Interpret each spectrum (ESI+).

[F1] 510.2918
70.0654 100 C4H8N+; 86.0964 28 C5H12N+; 98.0600 14 C5H8NO+; 116.0705 10 C5H10NO2+; 120.0807 5 C8H10N+
126.0548 18 C6H8NO2+; 183.1490 31 C10H19N2O+; 188.0710 6 C11H10NO2+; 195.1126 8 C10H15N2O2+; 203.1024 34 C8H15N2O4+
211.1438 22 C11H19N2O2+; 300.1546 58 C13H22N3O5+; 397.2075 17 C18H29N4O6+; 510.2984 6
Annotation: Ion C24H40N5O7+, likely [M+H]+ of C24H39N5O7; structure open. Likely class: Polypeptides. Confidence 0.93. tR 0.7 min.

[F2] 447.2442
70.0653 23 C4H8N+; 72.0810 45 C4H10N+; 74.0602 46 C3H8NO+; 84.0444 11 C4H6NO+; 84.0808 13 C5H10N+
85.0284 54 C4H5O2+; 86.0964 100 C5H12N+; 132.1018 23 C6H14NO2+; 185.1647 52 C10H21N2O+; 187.1438 24 C9H19N2O2+
213.1595 20 C11H21N2O2+; 217.0821 13 C8H13N2O5+; 235.0923 63 C8H15N2O6+; 261.1440 22 C11H21N2O5+
Annotation: Ion C19H35N4O8+, likely [M+H]+ of C19H34N4O8; structure open. Confidence 0.91. tR 0.7 min.

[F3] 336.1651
70.0654 24 C4H8N+; 72.0809 24 C4H10N+; 86.0964 61 C5H12N+; 122.0599 18 C7H8NO+; 125.0470 48 C6H7NO2+•
138.0544 19 C7H8NO2+; 188.0703 19 C11H10NO2+; 194.1173 50 C11H16NO2+; 222.1124 25 C12H16NO3+; 240.1228 49 C12H18NO4+
272.1486 65 C13H22NO5+; 281.1488 44; 300.1432 100 C14H22NO6+; 318.1538 62 C14H24NO7+
Annotation: Ion C14H26NO8+, likely [M+H]+ of C14H25NO8; structure open. Confidence 0.98. tR 0.7 min.

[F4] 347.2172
72.0810 55 C4H10N+; 74.0602 41 C3H8NO+; 84.0808 28 C5H10N+; 86.0964 66 C5H12N+; 120.0806 26 C8H10N+
129.1021 26 C6H13N2O+; 132.1017 32 C6H14NO2+; 171.0762 27 C7H11N2O3+; 189.0868 28 C7H13N2O4+; 201.1595 70 C10H21N2O2+
216.0981 30; 275.1747 100 C16H23N2O2+; 329.2101 28; 347.2181 44 precursor
Annotation: Ion C16H31N2O6+, likely [M+H]+ of C16H30N2O6; structure open. Confidence 0.78. tR 0.7 min.
Structure candidates for C16H30N2O6 [M+H]+, most likely first: CC(C)(C)OC(=O)NCCCCC(NC(=O)OC(C)(C)C)C(=O)O: 0.38; not listed: 0.62

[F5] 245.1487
70.0653 17 C4H8N+; 72.0446 14 C3H6NO+; 72.0810 41 C4H10N+; 84.0444 11 C4H6NO+; 84.0808 22 C5H10N+
86.0964 96 C5H12N+; 124.0756 12 C7H10NO+; 128.1068 100 C7H14NO+; 129.1019 12 C6H13N2O+; 145.1334 29 C7H17N2O+
168.1017 18 C9H14NO2+; 171.1490 38 C9H19N2O+; 185.1282 49 C9H17N2O2+; 227.1389 63 C11H19N2O3+
Annotation: Ion C11H21N2O4+, likely [M+H]+ of C11H20N2O4; structure open. Confidence 0.93. tR 0.7 min.
Structure candidates for C11H20N2O4 [M+H]+, most likely first: CC(=O)NCCCCCNC(=O)CCC(=O)O (in silico): 0.20; not listed: 0.80

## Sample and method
Sample origin: Homo sapiens
Instrument: Q Exactive
Study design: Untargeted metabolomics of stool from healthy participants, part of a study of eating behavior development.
Material: stool
Method: C18 RP-UHPLC, Q Exactive, positive mode
Clinical group: healthy
Extract: ethanol-water (9:1)
Title: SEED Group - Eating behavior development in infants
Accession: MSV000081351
